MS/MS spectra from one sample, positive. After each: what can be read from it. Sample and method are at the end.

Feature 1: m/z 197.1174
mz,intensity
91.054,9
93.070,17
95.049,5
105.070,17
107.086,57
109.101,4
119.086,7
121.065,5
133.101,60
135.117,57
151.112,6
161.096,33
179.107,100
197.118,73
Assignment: Loliolide, C11H16O3, [M+H]+, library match (level 2). SMILES C1(=O)C=C2C(C)(C)CC(O)CC2(C)O1 A positional isomer or stereoisomer could give the same spectrum. Class: Benzofurans. Elutes at 544 s.
Peaks: 91.054 = C7H7+; 93.070 = C7H9+; 95.049 = C6H7O+; 105.070 = C8H9+; 107.086 = C8H11+; 109.101 = C8H13+; 119.086 = C9H11+; 121.065 = C8H9O+; 135.117 = C10H15+; 151.112 = C10H15O+; 161.096 = C11H13O+; 179.107 = C11H15O2+; 197.118 = C11H17O3+ (precursor)

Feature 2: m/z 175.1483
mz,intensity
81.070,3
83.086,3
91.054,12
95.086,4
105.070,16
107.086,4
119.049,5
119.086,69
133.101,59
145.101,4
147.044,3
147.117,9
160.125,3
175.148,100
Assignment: Ion formula C13H19+; adduct and structure open. Elutes at 540 s.
Peaks: 81.070 = C6H9+; 83.086 = C6H11+; 91.054 = C7H7+; 95.086 = C7H11+; 105.070 = C8H9+; 107.086 = C8H11+; 119.086 = C9H11+; 145.101 = C11H13+; 147.117 = C11H15+; 175.148 = C13H19+ (precursor)
Candidates for C13H20O [M+H-H2O]+, with the chance of each: 2,5,5-trimethyl-1,3,6,7-tetrahydronaphthalen-2-ol, CC1(O)CC=C2C(=CCCC2(C)C)C1 (0.12); CC1=CC2=CC(O)CC(C)(C)C2CC1 (in silico) (0.03); other (0.85)

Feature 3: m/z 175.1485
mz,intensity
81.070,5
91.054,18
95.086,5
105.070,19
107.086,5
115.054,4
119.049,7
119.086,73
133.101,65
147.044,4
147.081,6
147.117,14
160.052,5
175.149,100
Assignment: Ion formula C13H19+; adduct and structure open. Elutes at 554 s.
Peaks: 81.070 = C6H9+; 91.054 = C7H7+; 95.086 = C7H11+; 105.070 = C8H9+; 107.086 = C8H11+; 119.086 = C9H11+; 147.117 = C11H15+; 175.149 = C13H19+ (precursor)
Candidates for C13H20O [M+H-H2O]+, with the chance of each: 2,5,5-trimethyl-1,3,6,7-tetrahydronaphthalen-2-ol, CC1(O)CC=C2C(=CCCC2(C)C)C1 (0.12); CC1=CC2=CC(O)CC(C)(C)C2CC1 (in silico) (0.03); other (0.85)

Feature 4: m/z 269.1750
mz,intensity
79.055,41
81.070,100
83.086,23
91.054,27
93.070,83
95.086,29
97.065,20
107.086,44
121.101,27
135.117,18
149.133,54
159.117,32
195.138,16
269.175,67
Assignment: Ion formula C15H25O4+; adduct and structure open. Elutes at 558 s.
Peaks: 79.055 = C6H7+; 81.070 = C6H9+; 83.086 = C6H11+; 91.054 = C7H7+; 93.070 = C7H9+; 95.086 = C7H11+; 97.065 = C6H9O+; 107.086 = C8H11+; 135.117 = C10H15+; 149.133 = C11H17+; 159.117 = C12H15+; 195.138 = C12H19O2+; 269.175 = C15H25O4+ (precursor)

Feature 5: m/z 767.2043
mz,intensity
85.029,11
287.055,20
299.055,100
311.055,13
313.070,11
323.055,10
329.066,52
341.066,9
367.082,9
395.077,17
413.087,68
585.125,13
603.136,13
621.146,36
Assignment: C34H39O20+; most likely C34H38O20 as [M+H]+. No structure assigned. Class: Flavonoids. Elutes at 546 s.
Peaks: 85.029 = C4H5O2+; 287.055 = C15H11O6+; 299.055 = C16H11O6+; 311.055 = C17H11O6+; 313.070 = C17H13O6+; 323.055 = C18H11O6+; 329.066 = C17H13O7+; 341.066 = C18H13O7+; 367.082 = C20H15O7+; 395.077 = C21H15O8+; 413.087 = C21H17O9+; 585.125 = C28H25O14+; 603.136 = C28H27O15+; 621.146 = C28H29O16+

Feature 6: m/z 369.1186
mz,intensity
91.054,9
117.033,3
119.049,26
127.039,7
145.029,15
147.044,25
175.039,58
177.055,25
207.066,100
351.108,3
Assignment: Ion formula C17H21O9+; adduct and structure open. Elutes at 546 s.
Peaks: 91.054 = C7H7+; 119.049 = C8H7O+; 127.039 = C6H7O3+; 145.029 = C9H5O2+; 147.044 = C9H7O2+; 175.039 = C10H7O3+; 177.055 = C10H9O3+; 207.066 = C11H11O4+

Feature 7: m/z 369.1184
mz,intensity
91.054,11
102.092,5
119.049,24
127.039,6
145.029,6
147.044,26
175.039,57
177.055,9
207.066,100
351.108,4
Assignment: Ion formula C17H21O9+; adduct and structure open. Class: Cinnamic acids and derivatives. Elutes at 555 s.
Peaks: 91.054 = C7H7+; 119.049 = C8H7O+; 127.039 = C6H7O3+; 145.029 = C9H5O2+; 147.044 = C9H7O2+; 175.039 = C10H7O3+; 177.055 = C10H9O3+; 207.066 = C11H11O4+

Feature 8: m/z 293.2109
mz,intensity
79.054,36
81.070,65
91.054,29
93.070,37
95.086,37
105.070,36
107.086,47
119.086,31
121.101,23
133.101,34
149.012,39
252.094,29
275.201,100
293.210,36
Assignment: Ion formula C18H29O3+; adduct and structure open. Elutes at 589 s.
Peaks: 79.054 = C6H7+; 81.070 = C6H9+; 91.054 = C7H7+; 93.070 = C7H9+; 95.086 = C7H11+; 105.070 = C8H9+; 107.086 = C8H11+; 119.086 = C9H11+; 275.201 = C18H27O2+; 293.210 = C18H29O3+ (precursor)

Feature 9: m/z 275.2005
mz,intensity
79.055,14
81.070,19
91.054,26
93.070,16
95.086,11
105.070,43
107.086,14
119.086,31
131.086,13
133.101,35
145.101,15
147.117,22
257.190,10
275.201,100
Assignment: Ion formula C18H27O2+; adduct and structure open. Class: Fatty Acyls. Elutes at 578 s.
Peaks: 79.055 = C6H7+; 81.070 = C6H9+; 91.054 = C7H7+; 93.070 = C7H9+; 95.086 = C7H11+; 105.070 = C8H9+; 107.086 = C8H11+; 119.086 = C9H11+; 131.086 = C10H11+; 145.101 = C11H13+; 147.117 = C11H15+; 257.190 = C18H25O+; 275.201 = C18H27O2+ (precursor)

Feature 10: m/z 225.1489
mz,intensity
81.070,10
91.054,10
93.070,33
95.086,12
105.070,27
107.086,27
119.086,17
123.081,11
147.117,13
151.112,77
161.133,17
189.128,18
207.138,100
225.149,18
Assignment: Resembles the [M+H-2H2O]+ spectrum of FA 18:2;O3 (m/z 293.2111); the precursor differs by -C5H8. That gives C13H21O3+. Treat the relationship as a lead only. Elutes at 542 s.
Peaks: 81.070 = C6H9+; 91.054 = C7H7+; 93.070 = C7H9+; 95.086 = C7H11+; 105.070 = C8H9+; 107.086 = C8H11+; 119.086 = C9H11+; 123.081 = C8H11O+; 147.117 = C11H15+; 151.112 = C10H15O+; 161.133 = C12H17+; 189.128 = C13H17O+; 207.138 = C13H19O2+; 225.149 = C13H21O3+ (precursor)

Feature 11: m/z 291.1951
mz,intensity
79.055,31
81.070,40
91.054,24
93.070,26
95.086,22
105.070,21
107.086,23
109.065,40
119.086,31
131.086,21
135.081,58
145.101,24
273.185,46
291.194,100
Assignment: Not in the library, but it fragments like Rupestonic acid (C=C(C(=O)O)C1CCC(C)C2CC(=O)C(C)=C2C1) offset by +42.0470 = +C3H6. So [M+H]+ of C18H26O3. The formula is firmer than the structure. Elutes at 576 s.
Peaks: 79.055 = C6H7+; 81.070 = C6H9+; 91.054 = C7H7+; 93.070 = C7H9+; 95.086 = C7H11+; 105.070 = C8H9+; 107.086 = C8H11+; 109.065 = C7H9O+; 119.086 = C9H11+; 131.086 = C10H11+; 135.081 = C9H11O+; 145.101 = C11H13+; 273.185 = C18H25O2+; 291.194 = C18H27O3+ (precursor)

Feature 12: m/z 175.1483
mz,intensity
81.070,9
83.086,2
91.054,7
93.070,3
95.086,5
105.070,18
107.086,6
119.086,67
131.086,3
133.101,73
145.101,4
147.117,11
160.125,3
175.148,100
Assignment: Ion formula C13H19+; adduct and structure open. Elutes at 576 s.
Peaks: 81.070 = C6H9+; 91.054 = C7H7+; 93.070 = C7H9+; 95.086 = C7H11+; 105.070 = C8H9+; 107.086 = C8H11+; 119.086 = C9H11+; 145.101 = C11H13+; 147.117 = C11H15+; 175.148 = C13H19+ (precursor)
Candidates for C13H20O [M+H-H2O]+, with the chance of each: 2,5,5-trimethyl-1,3,6,7-tetrahydronaphthalen-2-ol, CC1(O)CC=C2C(=CCCC2(C)C)C1 (0.12); CC1=CC2=CC(O)CC(C)(C)C2CC1 (in silico) (0.03); other (0.85)

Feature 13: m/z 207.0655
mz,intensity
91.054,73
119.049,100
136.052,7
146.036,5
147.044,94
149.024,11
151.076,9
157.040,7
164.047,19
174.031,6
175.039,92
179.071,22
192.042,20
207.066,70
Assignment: Ion formula C11H11O4+; adduct and structure open. Class: Cinnamic acids and derivatives. Elutes at 548 s.
Peaks: 91.054 = C7H7+; 119.049 = C8H7O+; 147.044 = C9H7O2+; 149.024 = C8H5O3+; 151.076 = C9H11O2+; 164.047 = C9H8O3+•; 175.039 = C10H7O3+; 179.071 = C10H11O3+; 192.042 = C10H8O4+•; 207.066 = C11H11O4+ (precursor)

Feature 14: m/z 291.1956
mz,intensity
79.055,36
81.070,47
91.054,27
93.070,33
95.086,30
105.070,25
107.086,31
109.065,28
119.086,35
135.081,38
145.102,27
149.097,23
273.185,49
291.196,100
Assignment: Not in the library, but it fragments like 8-[3-oxo-2-[(E)-pent-2-enyl]cyclopenten-1-yl]octanoic acid (CCC=CCC1=C(CCCCCCCC(=O)O)CCC1=O) offset by -2.0157 = -H2. So [M+H]+ of C18H26O3. Reads as two fewer hydrogens (one more ring or double bond). Treat the relationship as a lead only. Elutes at 557 s.
Peaks: 79.055 = C6H7+; 81.070 = C6H9+; 91.054 = C7H7+; 93.070 = C7H9+; 95.086 = C7H11+; 105.070 = C8H9+; 107.086 = C8H11+; 109.065 = C7H9O+; 119.086 = C9H11+; 135.081 = C9H11O+; 145.102 = C11H13+; 149.097 = C10H13O+; 273.185 = C18H25O2+; 291.196 = C18H27O3+ (precursor)

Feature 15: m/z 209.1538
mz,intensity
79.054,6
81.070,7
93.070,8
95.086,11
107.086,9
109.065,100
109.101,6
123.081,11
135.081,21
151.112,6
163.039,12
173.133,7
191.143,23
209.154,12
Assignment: Ion formula C13H21O2+; adduct and structure open. Elutes at 581 s.
Peaks: 79.054 = C6H7+; 81.070 = C6H9+; 93.070 = C7H9+; 95.086 = C7H11+; 107.086 = C8H11+; 109.065 = C7H9O+; 109.101 = C8H13+; 123.081 = C8H11O+; 135.081 = C9H11O+; 151.112 = C10H15O+; 173.133 = C13H17+; 191.143 = C13H19O+; 209.154 = C13H21O2+ (precursor)

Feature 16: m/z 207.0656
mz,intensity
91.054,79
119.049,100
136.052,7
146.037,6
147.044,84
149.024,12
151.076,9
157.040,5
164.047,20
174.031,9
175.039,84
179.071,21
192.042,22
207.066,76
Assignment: Ion formula C11H11O4+; adduct and structure open. Class: Cinnamic acids and derivatives. Elutes at 557 s.
Peaks: 91.054 = C7H7+; 119.049 = C8H7O+; 147.044 = C9H7O2+; 149.024 = C8H5O3+; 151.076 = C9H11O2+; 164.047 = C9H8O3+•; 175.039 = C10H7O3+; 179.071 = C10H11O3+; 192.042 = C10H8O4+•; 207.066 = C11H11O4+ (precursor)

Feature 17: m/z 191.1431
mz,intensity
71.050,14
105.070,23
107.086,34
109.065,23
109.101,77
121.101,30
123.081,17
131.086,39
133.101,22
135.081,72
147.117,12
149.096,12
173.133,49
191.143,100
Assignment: Ion formula C13H19O+; adduct and structure open. Elutes at 581 s.
Peaks: 71.050 = C4H7O+; 105.070 = C8H9+; 107.086 = C8H11+; 109.065 = C7H9O+; 109.101 = C8H13+; 123.081 = C8H11O+; 131.086 = C10H11+; 135.081 = C9H11O+; 147.117 = C11H15+; 149.096 = C10H13O+; 173.133 = C13H17+; 191.143 = C13H19O+ (precursor)

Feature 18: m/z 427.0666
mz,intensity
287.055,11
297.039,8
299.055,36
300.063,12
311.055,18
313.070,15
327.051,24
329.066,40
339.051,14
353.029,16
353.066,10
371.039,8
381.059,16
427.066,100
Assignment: Ion formula C21H15O10+; adduct and structure open. Elutes at 546 s.
Peaks: 287.055 = C15H11O6+; 297.039 = C16H9O6+; 299.055 = C16H11O6+; 300.063 = C16H12O6+•; 311.055 = C17H11O6+; 313.070 = C17H13O6+; 327.051 = C17H11O7+; 329.066 = C17H13O7+; 339.051 = C18H11O7+; 353.066 = C19H13O7+; 371.039 = C18H11O9+; 427.066 = C21H15O10+ (precursor)

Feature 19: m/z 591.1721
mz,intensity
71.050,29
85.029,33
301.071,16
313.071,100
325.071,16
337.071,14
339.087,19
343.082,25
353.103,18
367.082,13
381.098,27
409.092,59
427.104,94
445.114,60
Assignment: Level 3: related to the [M+H]+ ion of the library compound, CC1OC(c2c(O)cc3oc(-c4ccc(O)cc4)cc(=O)c3c2O)C(OC2OC(C)C(O)C(O)C2O)C(O)C1=O, with +CH2O (+30.0106 Da). Formula C28H30O14, [M+H]+. The formula is firmer than the structure. Elutes at 548 s.
Peaks: 71.050 = C4H7O+; 85.029 = C4H5O2+; 301.071 = C16H13O6+; 313.071 = C17H13O6+; 325.071 = C18H13O6+; 337.071 = C19H13O6+; 339.087 = C19H15O6+; 343.082 = C18H15O7+; 353.103 = C20H17O6+; 381.098 = C21H17O7+; 409.092 = C22H17O8+; 427.104 = C22H19O9+; 445.114 = C22H21O10+

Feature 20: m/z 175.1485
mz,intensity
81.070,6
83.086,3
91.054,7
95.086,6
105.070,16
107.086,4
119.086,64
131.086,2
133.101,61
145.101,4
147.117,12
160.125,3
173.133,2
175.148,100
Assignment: Ion formula C13H19+; adduct and structure open. Elutes at 564 s.
Peaks: 81.070 = C6H9+; 83.086 = C6H11+; 91.054 = C7H7+; 95.086 = C7H11+; 105.070 = C8H9+; 107.086 = C8H11+; 119.086 = C9H11+; 145.101 = C11H13+; 147.117 = C11H15+; 175.148 = C13H19+ (precursor)
Candidates for C13H20O [M+H-H2O]+, with the chance of each: 2,5,5-trimethyl-1,3,6,7-tetrahydronaphthalen-2-ol, CC1(O)CC=C2C(=CCCC2(C)C)C1 (0.12); CC1=CC2=CC(O)CC(C)(C)C2CC1 (in silico) (0.03); other (0.85)

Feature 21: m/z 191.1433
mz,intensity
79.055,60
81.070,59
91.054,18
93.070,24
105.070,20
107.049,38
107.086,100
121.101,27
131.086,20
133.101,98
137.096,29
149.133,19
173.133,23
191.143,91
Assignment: Ion formula C13H19O+; adduct and structure open. Elutes at 573 s.
Peaks: 79.055 = C6H7+; 81.070 = C6H9+; 91.054 = C7H7+; 93.070 = C7H9+; 105.070 = C8H9+; 107.049 = C7H7O+; 107.086 = C8H11+; 131.086 = C10H11+; 137.096 = C9H13O+; 149.133 = C11H17+; 173.133 = C13H17+; 191.143 = C13H19O+ (precursor)

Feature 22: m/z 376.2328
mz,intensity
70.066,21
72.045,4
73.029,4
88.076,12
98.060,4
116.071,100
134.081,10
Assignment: Best formula C18H33NO7 as [M+H]+; not identified further. Elutes at 542 s.
Peaks: 70.066 = C4H8N+; 73.029 = C3H5O2+; 88.076 = C4H10NO+; 116.071 = C5H10NO2+; 134.081 = C5H12NO3+

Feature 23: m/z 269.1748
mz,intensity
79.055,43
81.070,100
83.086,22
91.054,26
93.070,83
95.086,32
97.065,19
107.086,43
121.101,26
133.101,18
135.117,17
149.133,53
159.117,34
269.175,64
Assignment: Ion formula C15H25O4+; adduct and structure open. Elutes at 570 s.
Peaks: 79.055 = C6H7+; 81.070 = C6H9+; 83.086 = C6H11+; 91.054 = C7H7+; 93.070 = C7H9+; 95.086 = C7H11+; 97.065 = C6H9O+; 107.086 = C8H11+; 135.117 = C10H15+; 149.133 = C11H17+; 159.117 = C12H15+; 269.175 = C15H25O4+ (precursor)

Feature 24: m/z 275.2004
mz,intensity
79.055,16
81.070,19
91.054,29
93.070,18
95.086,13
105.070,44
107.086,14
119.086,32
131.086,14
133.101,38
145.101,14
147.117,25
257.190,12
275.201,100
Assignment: Ion formula C18H27O2+; adduct and structure open. Elutes at 587 s.
Peaks: 79.055 = C6H7+; 81.070 = C6H9+; 91.054 = C7H7+; 93.070 = C7H9+; 95.086 = C7H11+; 105.070 = C8H9+; 107.086 = C8H11+; 119.086 = C9H11+; 131.086 = C10H11+; 145.101 = C11H13+; 147.117 = C11H15+; 257.190 = C18H25O+; 275.201 = C18H27O2+ (precursor)

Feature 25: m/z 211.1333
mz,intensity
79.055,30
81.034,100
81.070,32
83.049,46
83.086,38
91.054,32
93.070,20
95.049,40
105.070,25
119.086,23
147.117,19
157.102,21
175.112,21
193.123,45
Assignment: Ion formula C12H19O3+; adduct and structure open. Elutes at 547 s.
Peaks: 79.055 = C6H7+; 81.034 = C5H5O+; 81.070 = C6H9+; 83.049 = C5H7O+; 83.086 = C6H11+; 91.054 = C7H7+; 93.070 = C7H9+; 95.049 = C6H7O+; 105.070 = C8H9+; 119.086 = C9H11+; 147.117 = C11H15+; 157.102 = C12H13+; 175.112 = C12H15O+; 193.123 = C12H17O2+
Candidates for C12H18O3 [M+H]+, with the chance of each: 2-furan-octanoic acid, O=C(O)CCCCCCCc1ccco1 (0.47); other (0.53)

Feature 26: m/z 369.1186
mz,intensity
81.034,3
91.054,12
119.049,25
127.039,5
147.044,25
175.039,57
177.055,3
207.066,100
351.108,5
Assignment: Ion formula C17H21O9+; adduct and structure open. Elutes at 564 s.
Peaks: 91.054 = C7H7+; 119.049 = C8H7O+; 127.039 = C6H7O3+; 147.044 = C9H7O2+; 175.039 = C10H7O3+; 207.066 = C11H11O4+; 351.108 = C17H19O8+

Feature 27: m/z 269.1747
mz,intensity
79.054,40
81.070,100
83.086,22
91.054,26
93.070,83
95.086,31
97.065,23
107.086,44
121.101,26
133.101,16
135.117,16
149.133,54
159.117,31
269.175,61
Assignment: Ion formula C15H25O4+; adduct and structure open. Elutes at 586 s.
Peaks: 79.054 = C6H7+; 81.070 = C6H9+; 83.086 = C6H11+; 91.054 = C7H7+; 93.070 = C7H9+; 95.086 = C7H11+; 97.065 = C6H9O+; 107.086 = C8H11+; 135.117 = C10H15+; 149.133 = C11H17+; 159.117 = C12H15+; 269.175 = C15H25O4+ (precursor)

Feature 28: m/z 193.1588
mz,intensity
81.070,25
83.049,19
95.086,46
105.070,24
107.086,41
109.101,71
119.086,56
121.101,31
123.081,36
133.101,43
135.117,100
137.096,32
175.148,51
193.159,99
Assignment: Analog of b-Caryophyllene oxide (C=C1CCC2OC2(C)CCC2C1CC2(C)C); mass difference -28.0313, -C2H4. Ion C13H21O+, neutral C13H20O. The link is tentative. Elutes at 575 s.
Peaks: 81.070 = C6H9+; 83.049 = C5H7O+; 95.086 = C7H11+; 105.070 = C8H9+; 107.086 = C8H11+; 109.101 = C8H13+; 119.086 = C9H11+; 123.081 = C8H11O+; 135.117 = C10H15+; 137.096 = C9H13O+; 175.148 = C13H19+; 193.159 = C13H21O+ (precursor)

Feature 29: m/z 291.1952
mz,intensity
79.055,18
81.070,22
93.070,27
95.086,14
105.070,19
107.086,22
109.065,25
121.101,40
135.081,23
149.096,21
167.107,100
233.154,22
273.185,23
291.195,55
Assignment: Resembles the [M+H-H2O]+ spectrum of FA 18:4+1O (CCC=CCC1C(=O)C=CC1CCCCCCCC(=O)O, m/z 275.2006); the precursor differs by +O. Ion formula C18H27O3+. The scaffold is a hypothesis. Elutes at 585 s.
Peaks: 79.055 = C6H7+; 81.070 = C6H9+; 93.070 = C7H9+; 95.086 = C7H11+; 105.070 = C8H9+; 107.086 = C8H11+; 109.065 = C7H9O+; 135.081 = C9H11O+; 149.096 = C10H13O+; 167.107 = C10H15O2+; 273.185 = C18H25O2+; 291.195 = C18H27O3+ (precursor)

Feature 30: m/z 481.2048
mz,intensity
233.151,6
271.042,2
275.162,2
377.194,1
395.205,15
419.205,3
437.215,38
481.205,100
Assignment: C22H34NaO10+; most likely C22H34O10 as [M+Na]+. No structure assigned. Elutes at 576 s.
Peaks: 233.151 = C13H22NaO2+; 271.042 = C9H12NaO8+; 275.162 = C15H24NaO3+; 395.205 = C19H32NaO7+; 419.205 = C21H32NaO7+; 437.215 = C21H34NaO8+; 481.205 = C22H34NaO10+ (precursor)
Candidates for C22H34O10 [M+Na]+, with the chance of each: CC1=CC(=O)CC(C)(C)C1CCC(C)OC1OC(COC(=O)CC(=O)O)C(O)C(O)C1O (0.35); other (0.65)

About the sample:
Species named by the depositors: Solanum lycopersicum
Acquired on: Q Exactive
Study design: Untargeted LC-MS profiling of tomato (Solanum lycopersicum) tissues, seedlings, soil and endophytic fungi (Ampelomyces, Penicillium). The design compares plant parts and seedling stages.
Sample: method: Scherzo column, positive ESI, Q Exactive; material: soil; extract: methanol-water (1:1)
Dataset: Tomato Endophyte Positive Mode
